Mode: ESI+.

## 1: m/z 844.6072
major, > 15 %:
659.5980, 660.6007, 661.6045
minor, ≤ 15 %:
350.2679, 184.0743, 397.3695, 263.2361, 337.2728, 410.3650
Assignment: Fragments are those of a phosphatidylserine. Mass fits PS 40:2, C46H86NO10P, as [M+H]+. Sum composition; the individual chains are not resolved. tR 529 s.
Assigned peaks: 660.6007 C39H83NO4P+ (loss of C7H4O6); 659.5980 C43H79O4+ (loss of C3H8NO6P); 350.2679 C21H36NO3+; 337.2728 C21H37O3+; 263.2361 C18H31O+

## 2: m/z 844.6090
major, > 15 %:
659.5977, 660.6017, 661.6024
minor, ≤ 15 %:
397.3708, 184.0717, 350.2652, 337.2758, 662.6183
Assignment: Lipid: PS 40:2 (C46H86NO10P, [M+H]+). Only the total of carbons and double bonds is known. tR 531 s.
Assigned peaks: 659.5977 C43H79O4+ (loss of C3H8NO6P)

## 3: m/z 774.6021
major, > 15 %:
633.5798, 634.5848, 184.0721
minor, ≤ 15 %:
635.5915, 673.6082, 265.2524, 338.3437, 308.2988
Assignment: The ion is C43H85NO8P+. (p = 0.99). tR 587 s.
Assigned peaks: 634.5848 C37H81NO4P+ (loss of C6H4O4); 633.5798 C41H77O4+ (loss of C2H8NO4P); 265.2524 C18H33O+; 184.0721 C5H15NO4P+

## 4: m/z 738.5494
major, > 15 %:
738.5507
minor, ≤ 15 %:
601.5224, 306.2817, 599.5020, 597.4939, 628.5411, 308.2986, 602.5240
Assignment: [M+Na]+ of HexCer 34:1;O3, C40H77NO9. This ion alone may not settle the call. (p = 0.92). tR 607 s.

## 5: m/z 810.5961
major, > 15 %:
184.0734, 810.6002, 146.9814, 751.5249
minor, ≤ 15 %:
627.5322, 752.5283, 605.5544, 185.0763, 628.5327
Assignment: The ion is C44H86NNaO8P+. (p = 0.95). tR 573 s.
Assigned peaks: 810.6002 precursor; 751.5249 C41H77NaO8P+ (loss of C3H9N); 146.9814 C2H5NaO4P+

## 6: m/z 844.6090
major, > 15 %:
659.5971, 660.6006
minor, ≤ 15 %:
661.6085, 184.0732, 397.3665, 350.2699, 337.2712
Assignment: [M+H]+ of PS 40:2, C46H86NO10P (rule-based lipid annotation). tR 594 s.
Assigned peaks: 661.6085 C43H81O4+ (loss of C3H6NO6P); 659.5971 C43H79O4+ (loss of C3H8NO6P); 397.3665 C25H49O3+; 350.2699 C21H36NO3+; 337.2712 C21H37O3+

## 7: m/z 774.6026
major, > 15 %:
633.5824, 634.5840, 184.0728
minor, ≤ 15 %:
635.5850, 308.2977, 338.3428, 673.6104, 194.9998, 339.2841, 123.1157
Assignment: The ion is C43H85NO8P+. (p = 0.99). tR 575 s.
Assigned peaks: 633.5824 C41H77O4+ (loss of C2H8NO4P); 338.3428 C22H44NO+; 184.0728 C5H15NO4P+; 123.1157 C9H15+

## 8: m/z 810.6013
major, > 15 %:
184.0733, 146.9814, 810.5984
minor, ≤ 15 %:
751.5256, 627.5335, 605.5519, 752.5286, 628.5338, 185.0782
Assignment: The ion is C44H86NNaO8P+. (p = 0.95). tR 561 s.
Assigned peaks: 810.5984 precursor; 751.5256 C41H77NaO8P+ (loss of C3H9N); 146.9814 C2H5NaO4P+

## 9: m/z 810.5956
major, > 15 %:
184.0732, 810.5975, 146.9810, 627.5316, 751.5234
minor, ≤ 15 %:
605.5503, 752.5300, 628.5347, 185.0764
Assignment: The ion is C44H86NNaO8P+. Likely class: Glycerophospholipids. (p = 0.95). tR 543 s.
Assigned peaks: 810.5975 precursor; 751.5234 C41H77NaO8P+ (loss of C3H9N); 605.5503 C39H73O4+; 146.9810 C2H5NaO4P+

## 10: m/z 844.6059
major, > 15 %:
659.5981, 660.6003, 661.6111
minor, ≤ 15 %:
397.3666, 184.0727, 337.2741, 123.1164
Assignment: Level 3: PS 40:2 | C46H86NO10P | [M+H]+. tR 526 s.
Assigned peaks: 661.6111 C43H81O4+ (loss of C3H6NO6P); 659.5981 C43H79O4+ (loss of C3H8NO6P); 397.3666 C25H49O3+; 337.2741 C21H37O3+; 123.1164 C9H15+

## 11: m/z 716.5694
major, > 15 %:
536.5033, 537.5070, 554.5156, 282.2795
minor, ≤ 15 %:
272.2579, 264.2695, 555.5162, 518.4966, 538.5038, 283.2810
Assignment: Likely formula C40H77NO9 ([M+H]+, ion C40H78NO9+). (p = 0.99). tR 609 s.
Assigned peaks: 554.5156 C34H68NO4+ (loss of C6H10O5); 536.5033 C34H66NO3+ (loss of C6H12O6); 282.2795 C18H36NO+; 272.2579 C16H34NO2+

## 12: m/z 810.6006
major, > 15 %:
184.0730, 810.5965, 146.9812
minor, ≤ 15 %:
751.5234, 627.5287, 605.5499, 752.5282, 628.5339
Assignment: The ion is C44H86NNaO8P+. Likely class: Glycerophospholipids. (p = 0.95). tR 572 s.
Assigned peaks: 810.5965 precursor; 751.5234 C41H77NaO8P+ (loss of C3H9N); 627.5287 C39H72NaO4+ (loss of C5H14NO4P); 146.9812 C2H5NaO4P+

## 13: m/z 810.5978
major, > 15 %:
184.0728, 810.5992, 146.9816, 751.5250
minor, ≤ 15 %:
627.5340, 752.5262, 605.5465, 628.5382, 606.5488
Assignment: The ion is C44H86NNaO8P+. (p = 0.95). tR 541 s.
Assigned peaks: 810.5992 precursor; 751.5250 C41H77NaO8P+ (loss of C3H9N); 146.9816 C2H5NaO4P+

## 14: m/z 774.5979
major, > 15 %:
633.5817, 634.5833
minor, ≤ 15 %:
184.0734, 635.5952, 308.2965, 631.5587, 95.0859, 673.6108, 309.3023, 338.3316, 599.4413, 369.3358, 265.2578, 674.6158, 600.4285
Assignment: The ion is C43H85NO8P+. (p = 0.99). tR 578 s.
Assigned peaks: 674.6158 C40H85NO4P+ (loss of C3O4); 635.5952 C41H79O4+ (loss of C2H6NO4P); 633.5817 C41H77O4+ (loss of C2H8NO4P); 599.4413 C34H64O6P+ (loss of C9H21NO2); 369.3358 C23H45O3+; 184.0734 C5H15NO4P+; 95.0859 C7H11+

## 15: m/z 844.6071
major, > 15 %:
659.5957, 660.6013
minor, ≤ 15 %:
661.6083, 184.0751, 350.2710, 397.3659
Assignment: Fragments are those of a phosphatidylserine. Mass fits PS 40:2, C46H86NO10P, as [M+H]+. tR 593 s.
Assigned peaks: 661.6083 C43H81O4+ (loss of C3H6NO6P); 660.6013 C39H83NO4P+ (loss of C7H4O6); 659.5957 C43H79O4+ (loss of C3H8NO6P); 397.3659 C25H49O3+

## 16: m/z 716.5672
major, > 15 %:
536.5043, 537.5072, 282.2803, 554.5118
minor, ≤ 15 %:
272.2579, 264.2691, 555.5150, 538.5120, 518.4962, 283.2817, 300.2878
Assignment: Likely formula C40H77NO9 ([M+H]+, ion C40H78NO9+). Likely class: Sphingolipids. (p = 0.99). tR 607 s.
Assigned peaks: 554.5118 C34H68NO4+ (loss of C6H10O5); 536.5043 C34H66NO3+ (loss of C6H12O6); 300.2878 C18H38NO2+; 272.2579 C16H34NO2+; 264.2691 C18H34N+

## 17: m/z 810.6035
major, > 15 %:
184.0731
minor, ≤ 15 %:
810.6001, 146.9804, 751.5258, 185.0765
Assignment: The ion is C44H86NNaO8P+. (p = 0.95). tR 606 s.
Assigned peaks: 810.6001 precursor; 751.5258 C41H77NaO8P+ (loss of C3H9N)

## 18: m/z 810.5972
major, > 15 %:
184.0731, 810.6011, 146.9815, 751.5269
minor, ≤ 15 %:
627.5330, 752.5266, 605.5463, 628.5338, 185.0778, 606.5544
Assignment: The ion is C44H86NNaO8P+. (p = 0.95). tR 537 s.
Assigned peaks: 810.6011 precursor; 751.5269 C41H77NaO8P+ (loss of C3H9N); 146.9815 C2H5NaO4P+

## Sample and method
Source given for the study: food metagenome
Acquired on: maXis
Material: food
Extract: ethanol-water
Method: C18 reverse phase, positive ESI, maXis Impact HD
Title: GFOP - Food - Plate1-26;28
